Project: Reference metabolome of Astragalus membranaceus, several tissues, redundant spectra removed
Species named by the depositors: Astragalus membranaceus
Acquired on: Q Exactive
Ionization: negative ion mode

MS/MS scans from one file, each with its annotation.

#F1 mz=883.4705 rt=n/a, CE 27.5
strong (>30%): 823.4498 [C43H67O15- (C2H4O2 lost)] 883.4709 [C45H71O17- precursor]
medium (5-30%): 71.0138 [C3H3O2-] 85.0296 [C4H5O2-] 89.0245 [C3H5O3-] 101.0243 [C4H5O3-] 113.0245 [C5H5O3-] 119.0349 [C4H7O4-] 179.0563 [C6H11O6-] 763.4281 [C41H63O13-] 839.4784 [C44H71O15- (CO2 lost)]
weak (<5%): 72.9931 73.0294 83.0142 85.0338 95.0138 99.0085 121.8895 143.0345 161.0456 [C6H9O5-] 244.8162 323.1028 533.2216 781.4448
Which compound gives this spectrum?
Composition C45H71O17-; not identified further. Class: Steroids and steroid derivatives. Confidence 0.96.

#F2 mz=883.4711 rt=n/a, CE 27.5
strong (>30%): 839.4811 [C44H71O15- (CO2 lost)]
medium (5-30%): 71.0137 [C3H3O2-] 73.0294 [C3H5O2-] 85.0295 [C4H5O2-] 101.0243 [C4H5O3-] 113.0246 [C5H5O3-] 124.0163 161.0458 [C6H9O5-] 779.4603 [C42H67O13-] 797.4753
weak (<5%): 75.0086 79.9689 83.0138 86.0010 87.0452 89.0245 97.0298 99.0087 125.0241 141.9206 150.0275 389.0746 397.2773 679.9218 728.3345 781.4447 823.4685 861.3656
Annotation?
Likely formula C45H72O17 ([M-H]-, ion C45H71O17-). Confidence 0.96.

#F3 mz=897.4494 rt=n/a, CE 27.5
strong (>30%): 853.4592 [C44H69O16- (CO2 lost)]
medium (5-30%): 71.0138 [C3H3O2-] 85.0293 [C4H5O2-] 89.0244 [C3H5O3-] 101.0243 [C4H5O3-] 113.0244 [C5H5O3-] 119.0348 [C4H7O4-] 793.4385 [C42H65O14-] 811.4480 [C42H67O15- (C3H2O3 lost)]
weak (<5%): 73.0293 83.0136 95.0137 161.0454 179.0557
Best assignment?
Likely formula C45H70O18 ([M-H]-, ion C45H69O18-). Confidence 0.91.

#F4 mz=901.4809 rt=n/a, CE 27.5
strong (>30%): 857.4901 [C44H73O16- (CO2 lost)]
medium (5-30%): 71.0138 [C3H3O2-] 73.0295 [C3H5O2-] 85.0295 [C4H5O2-] 89.0244 [C3H5O3-] 101.0244 [C4H5O3-] 113.0245 [C5H5O3-] 119.0348 [C4H7O4-] 797.4691 [C42H69O14-] 815.4787 [C42H71O15- (C3H2O3 lost)]
weak (<5%): 83.0138 87.0091 88.9881 [C2HO4-] 95.0140 99.0085 99.0449 125.0240 161.0457 175.0399 193.0510 244.9247 298.0479 299.0551 407.1902 477.1962 642.6539 728.3795 739.1946
What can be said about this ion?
Likely formula C45H74O18 ([M-H]-, ion C45H73O18-). Confidence 0.91.

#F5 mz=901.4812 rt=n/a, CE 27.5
strong (>30%): 857.4903 [C44H73O16- (CO2 lost)] 901.4809 [C45H73O18- precursor]
medium (5-30%): 71.0137 [C3H3O2-] 73.0295 [C3H5O2-] 85.0294 [C4H5O2-] 89.0244 [C3H5O3-] 101.0244 [C4H5O3-] 113.0245 [C5H5O3-] 797.4666 841.4603 [C43H69O16- (C2H4O2 lost)]
weak (<5%): 78.9233 83.0134 122.0899 143.0347 161.0458 185.0155 189.1279 376.6967 386.2808 410.7150 444.7342 768.1536 799.4448 815.4630
What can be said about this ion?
Composition C45H73O18-; not identified further. Confidence 0.98.

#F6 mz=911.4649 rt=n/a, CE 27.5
strong (>30%): 807.4614 825.4716 867.4753 [C45H71O16- (CO2 lost)]
medium (5-30%): 71.0138 [C3H3O2-] 85.0294 [C4H5O2-] 89.0245 [C3H5O3-] 101.0244 [C4H5O3-] 113.0245 [C5H5O3-]
weak (<5%): 73.0293 [C3H5O2-] 119.0352 182.9207 329.2326 508.0430 677.8822
Best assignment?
Likely formula C46H72O18 ([M-H]-, ion C46H71O18-). Confidence 0.97.

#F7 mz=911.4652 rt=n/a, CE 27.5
strong (>30%): 867.4751 [C45H71O16- (CO2 lost)]
medium (5-30%): 71.0138 [C3H3O2-] 85.0295 [C4H5O2-] 89.0244 [C3H5O3-] 101.0244 [C4H5O3-] 113.0242 [C5H5O3-] 807.4589 825.4655 [C43H69O15- (C3H2O3 lost)]
weak (<5%): 73.0294 83.0137 95.0138 99.0091 119.0349 [C4H7O4-] 143.0351 161.0452 179.0564
Best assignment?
Likely formula C46H72O18 ([M-H]-, ion C46H71O18-). Confidence 0.98.

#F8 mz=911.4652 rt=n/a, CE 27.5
strong (>30%): 867.4760 [C45H71O16- (CO2 lost)]
medium (5-30%): 71.0137 [C3H3O2-] 85.0293 [C4H5O2-] 89.0244 [C3H5O3-] 101.0245 [C4H5O3-] 113.0241 [C5H5O3-] 119.0347 [C4H7O4-] 807.4498 825.4669 [C43H69O15- (C3H2O3 lost)]
weak (<5%): 73.0294 83.0138 89.0009 90.9463 95.0138 143.0350 154.1810 161.0448 179.0571 748.5796 765.4344
What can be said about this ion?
Likely formula C46H72O18 ([M-H]-, ion C46H71O18-). Confidence 0.98.

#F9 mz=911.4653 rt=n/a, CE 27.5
strong (>30%): 867.4758 [C45H71O16- (CO2 lost)]
medium (5-30%): 71.0137 [C3H3O2-] 85.0295 [C4H5O2-] 89.0244 [C3H5O3-] 101.0243 [C4H5O3-] 113.0244 [C5H5O3-] 807.4539 [C43H67O14-] 825.4645 [C43H69O15- (C3H2O3 lost)]
weak (<5%): 73.0295 83.0139 99.0089 119.0348 [C4H7O4-] 161.0454 179.0561 765.4462
Identity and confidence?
Likely formula C46H72O18 ([M-H]-, ion C46H71O18-). Confidence 0.98.

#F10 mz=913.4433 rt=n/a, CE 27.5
strong (>30%): 71.0138 [C3H3O2-] 89.0244 [C3H5O3-] 101.0244 [C4H5O3-] 113.0244 [C5H5O3-] 851.4439 [C44H67O16- (CH2O3 lost)] 853.4594 869.4535 [C44H69O17- (CO2 lost)]
medium (5-30%): 73.0294 [C3H5O2-] 85.0295 [C4H5O2-] 95.0138 [C5H3O2-] 119.0348 [C4H7O4-] 161.0454 [C6H9O5-] 791.4226 [C42H63O14-] 793.4374 [C42H65O14-] 809.4340 [C42H65O15-] 811.4457 913.4506 [C45H69O19- precursor]
weak (<5%): 83.0138 [C4H3O2-] 87.0088 [C3H3O3-] 99.0087 143.0352 179.0562 263.1661 425.2180 467.2274 515.2518 617.1373 827.4378
Best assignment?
Likely formula C45H70O19 ([M-H]-, ion C45H69O19-). Confidence 0.95.

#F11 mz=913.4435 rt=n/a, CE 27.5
strong (>30%): 869.4547 [C44H69O17- (CO2 lost)]
medium (5-30%): 71.0138 [C3H3O2-] 75.0086 [C2H3O3-] 85.0294 [C4H5O2-] 99.0087 [C4H3O3-] 113.0244 [C5H5O3-] 913.4454 [C45H69O19- precursor]
weak (<5%): 72.9929 73.0294 83.0139 87.0086 [C3H3O3-] 89.0243 95.0138 101.0243 [C4H5O3-] 111.0089 115.0036 117.0189 131.0350 157.0141 173.0454 [C7H9O5-] 175.0247 191.0559 413.3063 489.3580
What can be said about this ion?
Likely formula C45H70O19 ([M-H]-, ion C45H69O19-). Confidence 0.97.

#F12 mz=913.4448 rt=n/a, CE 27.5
strong (>30%): 869.4536 [C44H69O17- (CO2 lost)]
medium (5-30%): 71.0137 [C3H3O2-] 73.0294 [C3H5O2-] 85.0294 [C4H5O2-] 89.0244 [C3H5O3-] 101.0244 [C4H5O3-] 113.0244 [C5H5O3-] 119.0348 [C4H7O4-] 809.4334 [C42H65O15-] 827.4453 [C42H67O16- (C3H2O3 lost)] 869.2920
weak (<5%): 83.0139 87.0086 95.0138 99.0087 131.0348 143.0348 145.0292 161.0452 161.0599 163.0398 [C9H7O3-] 179.0559 205.0512 413.2198 449.3060 628.3665 629.3731
Which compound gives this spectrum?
Likely formula C45H70O19 ([M-H]-, ion C45H69O19-). Confidence 0.98.
